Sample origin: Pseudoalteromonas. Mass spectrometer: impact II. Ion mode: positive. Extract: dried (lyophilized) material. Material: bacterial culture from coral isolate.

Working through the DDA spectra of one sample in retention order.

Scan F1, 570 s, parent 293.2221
293.2222 999 precursor
247.2162 358 C16H27N2+ (CH2O2 lost)
191.1532 62 C12H19N2+
179.1555 63
164.1434 102 C11H18N+
156.1733 62
153.1463 63
152.1431 266 C10H18N+
105.0696 55 C8H9+
82.0649 75 C5H8N+
Assignment: Composition C17H29N2O2+; not identified further. Estimated probability 0.98.

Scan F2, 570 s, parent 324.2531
324.2505 72 precursor
322.2564 91
278.2476 62 C18H32NO+ (CH2O2 lost)
197.0801 164
177.1635 274 C13H21+
131.0894 65
130.0862 999 C6H12NO2+
121.1014 54 C9H13+
109.1014 39
105.0699 92 C8H9+
95.0856 67 C7H11+
88.0395 90 C3H6NO2+
84.0806 189 C5H10N+
81.0698 49 C6H9+
Assignment: Best ion formula, uncertain: C19H34NO3+. Estimated probability 0.80.

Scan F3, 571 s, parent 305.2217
305.2206 210 precursor
259.2173 64 C17H27N2+ (CH2O2 lost)
185.1362 33
184.1330 413 C10H18NO2+
164.1435 51 C11H18N+
157.1410 45
156.1382 442 C9H18NO+
123.0992 55
122.0964 588 C8H12N+
106.0733 78
105.0698 940 C8H9+
87.0999 52
86.0965 999 C5H12N+
72.0811 35
Assignment: C18H29N2O2+; most likely C18H28N2O2 as [M+H]+. No structure assigned. Class: Carboxylic acids and derivatives. Estimated probability 0.99.
Chance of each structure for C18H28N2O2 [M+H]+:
  2-(butanoylamino)-4-methyl-N-(2-phenylethyl)pentanamide, CCCC(=O)NC(CC(C)C)C(=O)NCCc1ccccc1: 13%
  CCCC(=O)NC(C(=O)NCCc1ccccc1)C(C)CC (in silico): 4%
  not listed: 83%

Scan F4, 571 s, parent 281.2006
281.2015 999 precursor
175.1227 93 C11H15N2+
151.1296 48
150.1276 445 C10H16N+
106.0733 34
105.0699 300 C8H9+
94.0651 276 C6H8N+
Assignment: C19H25N2+; most likely C19H24N2 as [M+H]+. No structure assigned. Estimated probability 0.92.

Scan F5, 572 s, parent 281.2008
281.2009 999 precursor
190.1469 35
175.1229 102 C11H15N2+
151.1308 48
150.1278 530 C10H16N+
106.0746 30
105.0698 388 C8H9+
103.0536 31 C8H7+
94.0653 307 C6H8N+
79.0538 27 C6H7+
Assignment: C19H25N2+; most likely C19H24N2 as [M+H]+. No structure assigned. Estimated probability 0.92.

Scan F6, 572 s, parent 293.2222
293.2224 999 precursor
248.2204 64
247.2173 333 C16H27N2+ (CH2O2 lost)
191.1538 49 C12H19N2+
179.1534 74 C11H19N2+
164.1427 176 C11H18N+
156.1756 61 C10H22N+
152.1434 244 C10H18N+
121.0753 56 C7H9N2+
108.0798 50 C7H10N+
105.0702 83 C8H9+
82.0652 96 C5H8N+
Assignment: Composition C17H29N2O2+; not identified further. Estimated probability 0.98.

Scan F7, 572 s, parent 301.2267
301.2271 918 precursor
299.2108 311
197.1651 52 C11H21N2O+
179.1542 107 C11H19N2+
152.1435 96 C10H18N+
122.0671 49
121.0647 224 C8H9O+
106.0729 86
105.0699 999 C8H9+
103.0541 106 C8H7+
91.0543 63 C7H7+
86.0966 64 C5H12N+
79.0545 65 C6H7+
Assignment: C19H29N2O+; most likely C19H28N2O as [M+H]+. No structure assigned. Estimated probability 0.93.
Chance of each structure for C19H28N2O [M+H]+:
  CCC12CN3CC(CC)(CN(C1)C3c1ccc(C)cc1)C2O: 6%
  CCC12CN3CC(CC)(CN(C1)C3c1ccccc1C)C2O: 5%
  CCC12CN3CC(CC)(CN(C1)C3c1cccc(C)c1)C2O: 3%
  not listed: 86%

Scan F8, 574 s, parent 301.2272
301.2270 593 precursor
299.2122 146
197.1652 61 C11H21N2O+
179.1539 41 C11H19N2+
152.1436 45 C10H18N+
121.0649 141 C8H9O+
114.0917 33
106.0735 84
105.0697 999 C8H9+
103.0539 56 C8H7+
93.0699 31
86.0966 63 C5H12N+
79.0547 34
77.0387 33
Assignment: C19H29N2O+; most likely C19H28N2O as [M+H]+. No structure assigned. Estimated probability 0.95.
Chance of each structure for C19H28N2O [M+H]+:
  CCC12CN3CC(CC)(CN(C1)C3c1ccc(C)cc1)C2O: 6%
  CCC12CN3CC(CC)(CN(C1)C3c1ccccc1C)C2O: 5%
  CCC12CN3CC(CC)(CN(C1)C3c1cccc(C)c1)C2O: 3%
  not listed: 86%

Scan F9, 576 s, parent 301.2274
301.2272 824 precursor
299.2105 78
197.1649 53 C11H21N2O+
146.0952 28
121.0646 67 C8H9O+
106.0735 98
105.0696 999 C8H9+
103.0544 57 C8H7+
86.0966 77 C5H12N+
79.0534 33
Assignment: C19H29N2O+; most likely C19H28N2O as [M+H]+. No structure assigned. Estimated probability 0.95.
Chance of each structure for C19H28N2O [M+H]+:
  CCC12CN3CC(CC)(CN(C1)C3c1ccc(C)cc1)C2O: 6%
  CCC12CN3CC(CC)(CN(C1)C3c1ccccc1C)C2O: 5%
  CCC12CN3CC(CC)(CN(C1)C3c1cccc(C)c1)C2O: 3%
  not listed: 86%

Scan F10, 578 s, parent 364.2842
364.2838 445 precursor
235.2148 35
131.0890 57
130.0861 999 C6H12NO2+
109.1008 25
105.0698 74 C8H9+
95.0861 42 C7H11+
88.0394 162 C3H6NO2+
84.0805 144 C5H10N+
81.0703 51 C6H9+
74.0238 36
Assignment: Composition C22H38NO3+; not identified further. Estimated probability 0.99.

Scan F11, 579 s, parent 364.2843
364.2845 374 precursor
131.0890 54
130.0860 999 C6H12NO2+
109.1011 21 C8H13+
105.0699 53 C8H9+
95.0860 39 C7H11+
88.0394 195
84.0809 189 C5H10N+
81.0702 61 C6H9+
74.0233 46
Assignment: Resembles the [M+H]+ spectrum of FA 16:2 amide of leucine (m/z 366.3003); the precursor differs by -H2. Ion C22H38NO3+, neutral C22H37NO3. Treat the relationship as a lead only.

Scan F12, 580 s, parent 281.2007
281.2010 999 precursor
190.1464 24
176.1273 15
175.1226 99 C11H15N2+
162.1156 25
161.1073 17
151.1310 55
150.1276 517 C10H16N+
106.0729 28
105.0697 327 C8H9+
103.0541 22 C8H7+
95.0682 26
94.0650 299 C6H8N+
79.0542 20
Assignment: C19H25N2+; most likely C19H24N2 as [M+H]+. No structure assigned. Estimated probability 0.91.

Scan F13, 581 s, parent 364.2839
364.2838 462 precursor
131.0891 53
130.0860 999 C6H12NO2+
109.1009 25 C8H13+
105.0689 22 C8H9+
95.0859 26 C7H11+
88.0393 188
84.0808 155 C5H10N+
81.0698 55 C6H9+
74.0237 30
Assignment: Level 3: related to FA 16:2 amide of leucine, with -H2 (-2.0157 Da). That gives C22H37NO3 ([M+H]+). The formula is firmer than the structure.

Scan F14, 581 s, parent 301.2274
301.2270 848 precursor
299.2473 64
197.1655 37
114.0917 37
106.0737 77
105.0697 999 C8H9+
103.0548 49 C8H7+
86.0968 58 C5H12N+
79.0540 48 C6H7+
Assignment: C19H29N2O+; most likely C19H28N2O as [M+H]+. No structure assigned. Estimated probability 0.94.
Chance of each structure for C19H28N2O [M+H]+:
  CCC12CN3CC(CC)(CN(C1)C3c1ccc(C)cc1)C2O: 6%
  CCC12CN3CC(CC)(CN(C1)C3c1ccccc1C)C2O: 5%
  CCC12CN3CC(CC)(CN(C1)C3c1cccc(C)c1)C2O: 3%
  not listed: 86%

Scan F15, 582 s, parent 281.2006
281.2006 999 precursor
190.1460 22
189.1383 19
176.1281 17
175.1229 97 C11H15N2+
162.1148 30
151.1308 49
150.1274 538 C10H16N+
106.0732 31
105.0697 338 C8H9+
103.0537 20
95.0686 22
94.0651 337 C6H8N+
79.0542 28 C6H7+
Assignment: C19H25N2+; most likely C19H24N2 as [M+H]+. No structure assigned. Estimated probability 0.91.

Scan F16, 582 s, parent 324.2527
324.2527 66 precursor
278.2481 33
197.0808 34
195.1739 34
178.1668 34
177.1637 292 C13H21+
131.0891 58
130.0859 999 C6H12NO2+
121.1013 49 C9H13+
95.0855 56 C7H11+
88.0393 156 C3H6NO2+
84.0808 173 C5H10N+
81.0698 34
74.0234 30
Assignment: Best ion formula, uncertain: C19H34NO3+. Estimated probability 0.80.

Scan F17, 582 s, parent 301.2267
301.2274 832 precursor
299.2485 50
197.1639 41 C11H21N2O+
114.0925 35
106.0730 71
105.0698 999 C8H9+
103.0544 48 C8H7+
Assignment: C19H29N2O+; most likely C19H28N2O as [M+H]+. No structure assigned. Estimated probability 0.94.
Chance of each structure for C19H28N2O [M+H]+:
  CCC12CN3CC(CC)(CN(C1)C3c1ccc(C)cc1)C2O: 6%
  CCC12CN3CC(CC)(CN(C1)C3c1ccccc1C)C2O: 5%
  CCC12CN3CC(CC)(CN(C1)C3c1cccc(C)c1)C2O: 3%
  not listed: 86%

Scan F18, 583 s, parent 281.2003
281.2009 999 precursor
190.1460 20
189.1388 16
176.1273 15
175.1227 94 C11H15N2+
162.1156 27
161.1077 16
151.1308 57
150.1273 489 C10H16N+
106.0733 25
105.0695 298 C8H9+
103.0540 17
94.0650 305 C6H8N+
79.0540 18
Assignment: C19H25N2+; most likely C19H24N2 as [M+H]+. No structure assigned. Estimated probability 0.91.

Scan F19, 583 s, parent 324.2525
324.2536 63 precursor
322.2563 42
278.2488 38
195.1742 39
178.1664 39
177.1637 291 C13H21+
131.0898 65
130.0861 999 C6H12NO2+
121.1015 52 C9H13+
95.0856 61 C7H11+
88.0393 176 C3H6NO2+
84.0808 184 C5H10N+
81.0702 29
74.0235 34
Assignment: Best ion formula, uncertain: C19H34NO3+. Estimated probability 0.80.

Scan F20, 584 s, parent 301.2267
301.2270 912 precursor
299.2476 77
197.1663 57
114.0907 46 C6H12NO+
106.0735 96
105.0695 999 C8H9+
103.0544 66 C8H7+
86.0970 47 C5H12N+
Assignment: C19H29N2O+; most likely C19H28N2O as [M+H]+. No structure assigned. Estimated probability 0.94.
Chance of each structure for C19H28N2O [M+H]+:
  CCC12CN3CC(CC)(CN(C1)C3c1ccc(C)cc1)C2O: 6%
  CCC12CN3CC(CC)(CN(C1)C3c1ccccc1C)C2O: 5%
  CCC12CN3CC(CC)(CN(C1)C3c1cccc(C)c1)C2O: 3%
  not listed: 86%

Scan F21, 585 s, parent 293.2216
293.2220 999 precursor
248.2211 37
247.2168 314 C16H27N2+ (CH2O2 lost)
191.1530 42
179.1546 69 C11H19N2+
166.1586 58 C11H20N+
164.1436 118 C11H18N+
156.1743 89 C10H22N+
152.1436 234 C10H18N+
134.0843 47 C8H10N2+•
121.0763 46 C7H9N2+
108.0808 35 C7H10N+
105.0701 37 C8H9+
82.0652 81 C5H8N+
Assignment: Composition C17H29N2O2+; not identified further. Estimated probability 0.98.

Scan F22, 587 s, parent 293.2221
293.2216 999 precursor
248.2203 81
247.2170 434 C16H27N2+ (CH2O2 lost)
191.1542 53 C12H19N2+
179.1556 69
166.1588 185 C11H20N+
164.1430 188 C11H18N+
156.1737 67 C10H22N+
152.1428 280 C10H18N+
134.0842 66 C8H10N2+•
121.0751 94 C7H9N2+
108.0814 63 C7H10N+
105.0697 79 C8H9+
82.0650 224 C5H8N+
Assignment: Composition C17H29N2O2+; not identified further. Estimated probability 0.98.

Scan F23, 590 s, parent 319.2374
198.1484 418 C11H20NO2+
189.1385 45 C12H17N2+
177.1390 154 C11H17N2+
170.1536 349 C10H20NO+
150.1274 47 C10H16N+
144.0805 340 C10H10N+
134.0599 239 C8H8NO+
123.0995 52
122.0962 596 C8H12N+
106.0726 61
105.0697 675 C8H9+
94.0650 58 C6H8N+
87.0994 45
86.0964 999 C5H12N+
Assignment: C19H31N2O2+; most likely C19H30N2O2 as [M+H]+. No structure assigned. Estimated probability 0.97.

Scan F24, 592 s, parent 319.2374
199.1519 39
198.1482 407 C11H20NO2+
189.1380 45 C12H17N2+
177.1383 134 C11H17N2+
171.1572 37
170.1535 361 C10H20NO+
144.0803 307 C10H10N+
134.0595 169 C8H8NO+
123.0995 48
122.0960 596 C8H12N+
106.0725 56
105.0696 667 C8H9+
87.0996 57
86.0963 999 C5H12N+
Assignment: C19H31N2O2+; most likely C19H30N2O2 as [M+H]+. No structure assigned. Estimated probability 0.98.

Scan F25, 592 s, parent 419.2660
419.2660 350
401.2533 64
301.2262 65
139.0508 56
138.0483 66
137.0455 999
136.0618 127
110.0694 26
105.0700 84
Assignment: Unknown.

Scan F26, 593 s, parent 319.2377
235.1807 36
199.1518 43
198.1487 404 C11H20NO2+
177.1383 118 C11H17N2+
171.1569 41
170.1537 362 C10H20NO+
144.0806 277 C10H10N+
134.0598 59 C8H8NO+
123.0995 51
122.0963 586 C8H12N+
106.0732 51
105.0698 649 C8H9+
87.0996 49
86.0965 999 C5H12N+
Assignment: C19H31N2O2+; most likely C19H30N2O2 as [M+H]+. No structure assigned. Estimated probability 0.99.

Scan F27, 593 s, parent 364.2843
364.2848 530 precursor
137.1321 22
131.0892 53
130.0860 999 C6H12NO2+
109.1007 27
105.0695 42 C8H9+
95.0860 23
88.0390 153 C3H6NO2+
84.0808 178 C5H10N+
81.0700 43 C6H9+
74.0237 28
Assignment: Composition C22H38NO3+; not identified further. Estimated probability 0.99.

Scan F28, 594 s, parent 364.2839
364.2845 411 precursor
131.0895 63
130.0860 999 C6H12NO2+
109.1009 34 C8H13+
105.0699 82 C8H9+
95.0854 32 C7H11+
88.0393 165
84.0808 178 C5H10N+
81.0701 70 C6H9+
74.0243 38
Assignment: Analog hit: FA 16:2 amide of leucine | [M+H]+ | delta -2.0157 | -H2. Likely C22H37NO3, observed as [M+H]+. The formula is firmer than the structure.

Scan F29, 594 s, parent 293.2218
293.2228 999 precursor
273.1862 51
248.2207 58
247.2170 358 C16H27N2+ (CH2O2 lost)
220.2058 83 C15H26N+ (C2H3NO2 lost)
178.1589 60 C12H20N+
166.1590 284 C11H20N+
134.0833 54 C8H10N2+•
121.0762 51 C7H9N2+
105.0695 62 C8H9+
82.0653 133 C5H8N+
Assignment: Best ion formula, uncertain: C17H29N2O2+. Estimated probability 0.76.

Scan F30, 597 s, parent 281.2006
281.2007 999 precursor
190.1455 23
176.1269 16
175.1225 90 C11H15N2+
162.1149 24
161.1077 16
151.1306 49
150.1272 435 C10H16N+
106.0729 21
105.0696 279 C8H9+
103.0539 14
95.0681 17
94.0649 270 C6H8N+
79.0543 15
Assignment: C19H25N2+; most likely C19H24N2 as [M+H]+. No structure assigned. Estimated probability 0.91.

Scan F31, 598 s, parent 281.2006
281.2009 999 precursor
190.1457 26
189.1381 15
176.1277 17
175.1226 97 C11H15N2+
162.1153 26
151.1307 57
150.1275 493 C10H16N+
106.0729 22
105.0697 305 C8H9+
103.0540 16
95.0684 19
94.0649 298 C6H8N+
79.0541 16
Assignment: C19H25N2+; most likely C19H24N2 as [M+H]+. No structure assigned. Estimated probability 0.91.

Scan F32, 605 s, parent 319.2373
319.2377 24 precursor
235.1803 35
199.1521 55
198.1486 509 C11H20NO2+
171.1571 44
170.1537 441 C10H20NO+
123.0995 57
122.0962 683 C8H12N+
106.0731 50
105.0698 674 C8H9+
87.0998 63
86.0965 999 C5H12N+
85.0648 33
Assignment: C19H31N2O2+; most likely C19H30N2O2 as [M+H]+. No structure assigned. Estimated probability 0.99.

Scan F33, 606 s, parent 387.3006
387.3005 999 precursor
385.2845 148
276.1953 44 C17H26NO2+
204.1741 62 C14H22N+
134.0800 50
105.0700 360 C8H9+
Assignment: Composition C24H39N2O2+; not identified further. Estimated probability 0.94.
